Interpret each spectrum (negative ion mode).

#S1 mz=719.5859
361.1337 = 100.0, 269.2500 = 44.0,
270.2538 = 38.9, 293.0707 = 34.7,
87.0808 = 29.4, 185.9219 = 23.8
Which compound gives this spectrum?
No annotation. tR 920 s. CE 30.

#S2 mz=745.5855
745.5859 = 100.0 precursor, 140.0116 = 79.2 C2H7NO4P-,
78.9588 = 18.3 O3P-, 295.2638 = 6.7 C19H35O2-,
296.2676 = 5.7, 281.2477 = 3.2 C18H33O2-,
282.2512 = 2.7, 269.2490 = 2.4,
283.2626 = 1.9
What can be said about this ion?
[M-H]- of PE-Cer 39:1;O3, C41H83N2O7P. Estimated probability 0.95. tR 936 s. CE 30.

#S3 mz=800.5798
281.2486 = 100.0 C18H33O2-, 295.2642 = 33.3 C19H35O2-,
800.5812 = 26.9 precursor, 282.2520 = 5.3,
281.2089 = 4.1, 536.3382 = 3.8,
269.2502 = 3.5, 417.2779 = 3.3,
504.3034 = 2.9
Best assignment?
Likely formula C44H84NO9P ([M-H]-, ion C44H83NO9P-). Estimated probability 0.94. tR 927 s. CE 30.

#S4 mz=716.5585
281.2485 = 100.0 C18H33O2-, 282.2519 = 50.6,
283.2550 = 22.0, 716.5563 = 18.9 precursor,
269.2483 = 8.6 C17H33O2-, 452.3110 = 8.2,
434.2981 = 3.7, 451.3045 = 3.3,
121.0293 = 2.8, 267.2328 = 2.3,
450.2967 = 2.3, 268.2373 = 2.2,
594.5423 = 2.1, 433.2930 = 2.0
Which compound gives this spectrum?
Likely formula C40H80NO7P ([M-H]-, ion C40H79NO7P-). Estimated probability 0.98. tR 949 s. CE 30.

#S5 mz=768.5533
277.2170 = 100.0 C18H29O2-, 311.2952 = 37.7 C20H39O2-,
278.2202 = 6.2, 768.5512 = 6.1 precursor,
508.3403 = 5.7 C25H51NO7P-, 140.0121 = 3.1,
277.1775 = 2.8, 305.2477 = 2.8,
196.0380 = 2.4
What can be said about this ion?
Level 3: PE 18:3_20:0 | C43H80NO8P | [M-H]-. Double-bond positions are not determined. tR 927 s. CE 30.

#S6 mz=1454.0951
279.2328 = 100.0 C18H31O2-, 726.5435 = 30.3,
464.3136 = 9.8 C23H47NO6P-, 280.2347 = 5.1,
446.3040 = 4.5 C23H45NO5P-, 727.5460 = 3.4
Annotation?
Composition C82H155N2O14P2-; not identified further. This ion alone may not settle the call. Estimated probability 0.97. tR 928 s. CE 30.

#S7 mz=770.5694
281.2485 = 100.0 C18H33O2-, 309.2798 = 72.2 C20H37O2-,
770.5688 = 11.0 precursor, 282.2511 = 4.8,
310.2844 = 4.5, 140.0113 = 4.5 C2H7NO4P-,
506.3266 = 4.0, 478.2932 = 2.9,
196.0373 = 2.4, 295.2642 = 2.4
What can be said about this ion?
Fragments are those of a phosphatidylethanolamine. Mass fits PE 18:1_20:1, C43H82NO8P, as [M-H]-. tR 944 s. CE 30.

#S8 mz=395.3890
395.3896 = 100.0 precursor, 59.0138 = 1.0 C2H3O2-,
61.9883 = 0.8, 57.0346 = 0.8 C3H5O-,
113.0607 = 0.6 C6H9O2-, 73.0295 = 0.5 C3H5O2-
Which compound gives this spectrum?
Composition C26H51O2-; not identified further. Estimated probability 0.97. tR 952 s. CE 30.

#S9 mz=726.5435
279.2329 = 100.0 C18H31O2-, 464.3144 = 9.5 C23H47NO6P-,
726.5441 = 9.5 precursor, 280.2361 = 5.9,
446.3037 = 4.1 C23H45NO5P-
Annotation?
Likely formula C41H78NO7P ([M-H]-, ion C41H77NO7P-). Estimated probability 1.00. tR 932 s. CE 30.

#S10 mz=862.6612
410.3641 = 100.0 C25H48NO3-, 802.6411 = 56.2 C45H88NO10- loss of C2H4O2,
101.0244 = 38.4 C4H5O3-, 119.0349 = 37.2 C4H7O4-,
113.0243 = 21.2 C5H5O3-, 179.0566 = 17.2 C6H11O6-,
640.5875 = 11.5 C39H78NO5-, 355.3220 = 11.2 C22H43O3-,
411.3680 = 7.0, 803.6453 = 6.3,
309.3179 = 6.3, 161.0454 = 6.0 C6H9O5-,
641.5886 = 5.0, 131.0342 = 4.9 C5H7O4-,
143.0353 = 4.6 C6H7O4-, 149.0451 = 3.3
Best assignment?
Likely formula C45H89NO10 ([M+CH3COO]-, ion C47H92NO12-). Likely class: Fatty Acyls. Estimated probability 0.96. tR 930 s. CE 30.

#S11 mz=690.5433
241.2171 = 100.0 C15H29O2-, 690.5447 = 13.0 precursor,
466.3297 = 8.9 C23H49NO6P-, 242.2208 = 5.9,
448.3187 = 4.1 C23H47NO5P-
Which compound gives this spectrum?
Composition C38H77NO7P-; not identified further. Estimated probability 1.00. tR 946 s. CE 30.

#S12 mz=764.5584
301.2171 = 100.0 C20H29O2-, 257.2279 = 27.5 C19H29-,
480.3440 = 19.4, 764.5636 = 18.3 precursor,
305.2504 = 7.9, 462.3337 = 6.3,
203.1804 = 4.8 C15H23-, 302.2214 = 4.7
What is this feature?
Ion formula probably C44H79NO7P-. tR 916 s. CE 30.

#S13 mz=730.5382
267.2328 = 100.0 C17H31O2-, 283.2641 = 33.2 C18H35O2-,
730.5397 = 11.8 precursor, 268.2362 = 5.9,
281.2482 = 4.0 C18H33O2-, 480.3093 = 4.0 C23H47NO7P-,
140.0116 = 3.8, 295.2639 = 2.6,
284.2675 = 2.4, 196.0379 = 2.3
What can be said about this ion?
Fragments are those of a phosphatidylethanolamine. Mass fits PE 17:1_18:0, C40H78NO8P, as [M-H]-. tR 925 s. CE 30.

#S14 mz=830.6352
770.6149 = 100.0 C44H84NO9- loss of C2H4O2, 590.5518 = 87.9 C38H72NO3-,
119.0348 = 45.8 C4H7O4-, 89.0242 = 42.8 C3H5O3-,
608.5621 = 39.9 C38H74NO4-, 279.2325 = 39.2 C18H31O2-,
101.0242 = 38.1 C4H5O3-, 771.6151 = 20.5,
113.0241 = 19.6 C5H5O3-, 179.0564 = 16.0 C6H11O6-,
366.3391 = 12.3, 591.5522 = 12.1,
266.2502 = 9.8, 756.5899 = 8.8,
341.3074 = 8.1, 161.0462 = 6.7 C6H9O5-,
295.3017 = 6.0, 609.5678 = 5.9
Best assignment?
Likely formula C44H85NO9 ([M+CH3COO]-, ion C46H88NO11-). Estimated probability 0.98. tR 917 s. CE 30.

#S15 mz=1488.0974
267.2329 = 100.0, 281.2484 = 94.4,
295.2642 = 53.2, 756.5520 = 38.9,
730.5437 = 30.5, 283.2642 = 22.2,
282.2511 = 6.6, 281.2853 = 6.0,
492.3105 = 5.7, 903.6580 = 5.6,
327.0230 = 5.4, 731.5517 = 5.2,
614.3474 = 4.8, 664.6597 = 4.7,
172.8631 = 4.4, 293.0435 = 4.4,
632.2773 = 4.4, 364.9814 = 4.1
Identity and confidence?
Unassigned. tR 919 s. CE 30.

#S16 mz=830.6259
279.2328 = 100.0 C18H31O2-, 756.5898 = 26.0 C43H83NO7P- loss of C3H6O2,
590.5530 = 23.2 C38H72NO3-, 770.6151 = 22.9,
119.0353 = 12.4 C4H7O4-, 89.0245 = 11.1 C3H5O3-,
494.3638 = 10.5, 608.5641 = 9.3,
101.0246 = 8.9 C4H5O3-, 113.0245 = 5.0 C5H5O3-,
280.2373 = 4.9, 771.6123 = 4.7,
279.1931 = 4.3, 476.3526 = 3.8,
173.0451 = 3.6, 179.0565 = 3.6,
757.5921 = 3.1, 340.2948 = 2.8
What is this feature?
Composition C46H89NO9P-; not identified further. Likely class: Glycerophospholipids. Estimated probability 0.99. tR 914 s. CE 30.

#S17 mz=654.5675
594.5467 = 100.0 C37H72NO4- loss of C2H4O2, 595.5498 = 18.0,
352.3213 = 8.4 C22H42NO2-, 546.5239 = 5.7 C36H68NO2-,
254.2484 = 4.6 C16H32NO-, 281.2860 = 3.9,
576.5339 = 3.7, 327.2931 = 3.7,
326.3072 = 2.3, 368.3179 = 2.2
Annotation?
Composition C39H76NO6-; not identified further. Estimated probability 0.99. tR 946 s. CE 30.

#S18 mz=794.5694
303.2329 = 100.0 C20H31O2-, 311.2956 = 45.6 C20H39O2-,
794.5689 = 9.1 precursor, 304.2357 = 5.4,
508.3405 = 4.1 C25H51NO7P-, 140.0112 = 3.5,
196.0377 = 3.2, 312.2997 = 3.0,
259.2425 = 2.2
Which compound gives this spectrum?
phosphatidylethanolamine; PE 20:0_20:4; C45H82NO8P; [M-H]-. tR 937 s. CE 30.

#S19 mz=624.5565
564.5359 = 100.0 C36H70NO3- loss of C2H4O2, 322.3107 = 28.6 C21H40NO-,
395.3891 = 13.0 C26H51O2-, 338.3081 = 11.0,
296.2958 = 9.4 C19H38NO-, 534.5232 = 8.5
Identity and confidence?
Likely formula C36H71NO3 ([M+CH3COO]-, ion C38H74NO5-). Likely class: Sphingolipids. Estimated probability 0.97. tR 927 s. CE 30.

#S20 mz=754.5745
279.2328 = 100.0 C18H31O2-, 754.5804 = 11.4 precursor,
492.3452 = 8.8 C25H51NO6P-, 280.2357 = 5.6,
474.3358 = 5.1 C25H49NO5P-, 307.2659 = 4.1,
281.2489 = 2.9
Best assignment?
[M-H]- of PE O-38:3, C43H82NO7P. Estimated probability 0.91. tR 942 s. CE 30.

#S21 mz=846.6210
773.6166 = 100.0, 281.2484 = 78.4 C18H33O2-,
283.2640 = 56.4 C18H35O2-, 168.0429 = 42.7 C4H11NO4P-,
772.5861 = 36.8 C43H83NO8P- loss of C3H6O2, 295.2640 = 27.5 C19H35O2-,
269.2484 = 26.8 C17H33O2-, 282.2519 = 3.9,
297.2791 = 3.7, 508.3391 = 2.9,
267.2329 = 2.6, 284.2674 = 2.5,
224.0691 = 2.5, 122.9850 = 2.3,
506.3249 = 2.1
Annotation?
Level 3: PC 36:1 | C44H86NO8P | [M+CH3COO]-. tR 922 s. CE 30.

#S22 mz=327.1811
59.0139 = 100.0 C2H3O2-, 87.0087 = 36.0 C3H3O3-
Which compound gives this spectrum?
Composition C17H27O6-; not identified further. Estimated probability 0.93. tR 936 s. CE 30.

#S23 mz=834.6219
283.2643 = 100.0 C18H35O2-, 269.2485 = 90.5 C17H33O2-,
305.2484 = 54.8 C20H33O2-, 760.5865 = 39.5 C42H83NO8P- loss of C3H6O2,
311.2951 = 11.7 C20H39O2-, 752.5595 = 10.0 C43H79NO7P- loss of C2H10O3,
284.2670 = 7.8, 270.2528 = 6.8,
761.5934 = 6.5, 464.3144 = 5.9 C23H47NO6P-,
241.2181 = 5.2 C15H29O2-, 168.0437 = 4.8 C4H11NO4P-,
297.2811 = 4.4, 306.2520 = 4.0,
494.3250 = 3.5, 753.5571 = 3.4,
508.3432 = 2.8, 269.2862 = 2.8
What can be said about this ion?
Lipid: PC 17:0_18:0 (C43H86NO8P, [M+CH3COO]-). tR 951 s. CE 30.

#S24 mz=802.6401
410.3639 = 100.0 C25H48NO3-, 89.0242 = 47.2 C3H5O3-,
119.0349 = 38.6 C4H7O4-, 101.0242 = 37.4 C4H5O3-,
802.6417 = 23.3 precursor, 113.0242 = 22.9 C5H5O3-,
640.5900 = 16.1 C39H78NO5-, 179.0562 = 12.4 C6H11O6-,
355.3216 = 10.8 C22H43O3-, 411.3665 = 10.2,
309.3168 = 9.2 C21H41O-, 143.0348 = 5.6 C6H7O4-,
161.0459 = 4.0, 131.0357 = 3.9,
622.5798 = 3.9, 281.2492 = 3.0,
149.0459 = 3.0, 380.3541 = 2.4
Identity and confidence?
[M-H]- of HexCer 39:0;O4, C45H89NO10. Estimated probability 0.97. tR 931 s. CE 30.

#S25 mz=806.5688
301.2172 = 100.0 C20H29O2-, 325.3112 = 76.1 C21H41O2-,
257.2271 = 19.2 C19H29-, 522.3544 = 10.6,
806.5670 = 9.9 precursor, 302.2192 = 8.6,
140.0123 = 5.8 C2H7NO4P-, 196.0381 = 5.4 C5H11NO5P-,
326.3171 = 4.9, 325.3598 = 4.2,
203.1799 = 3.8, 258.2324 = 2.1,
301.2610 = 2.0
What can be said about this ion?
Lipid: PE 20:5_21:0 (C46H82NO8P, [M-H]-). tR 948 s. CE 30.

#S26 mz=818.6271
281.2483 = 100.0 C18H33O2-, 744.5873 = 34.3,
267.2331 = 13.8 C17H31O2-, 282.2502 = 10.7,
629.7327 = 7.7
Best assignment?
Composition C45H89NO9P-; not identified further. Estimated probability 0.99. tR 940 s. CE 30.

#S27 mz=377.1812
59.0139 = 100.0 C2H3O2-, 113.0607 = 57.9 C6H9O2-,
84.0906 = 48.1, 102.1102 = 44.6
What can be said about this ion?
Composition C17H29O9-; not identified further. Estimated probability 0.90. tR 942 s. CE 30.

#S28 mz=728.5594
281.2484 = 100.0 C18H33O2-, 728.5594 = 11.7 precursor,
282.2522 = 7.9, 464.3145 = 7.6 C23H47NO6P-,
446.3045 = 4.0
Identity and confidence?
Likely formula C41H80NO7P ([M-H]-, ion C41H79NO7P-). Estimated probability 0.99. tR 920 s. CE 30.

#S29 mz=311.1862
223.2071 = 100.0 C15H27O- loss of C2O4, 267.1959 = 79.4 C16H27O3- loss of CO2,
60.0602 = 42.9
Which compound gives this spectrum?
Composition C17H27O5-; not identified further. Estimated probability 0.91. tR 914 s. CE 30.

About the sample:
Organism: Caenorhabditis elegans
MS platform: Thermo Orbitrap ID-X Tribrid
Sample metadata: medium: NGM plates with OP50, 51 mM NaCl; genotype: osm-8(dr170) ptr-23(dr180) double mutant; material: whole worms (day 1 adults); method: negative mode lipidomics, C18; time: day 1 adult; sample source: C.Elegans tissue
Project: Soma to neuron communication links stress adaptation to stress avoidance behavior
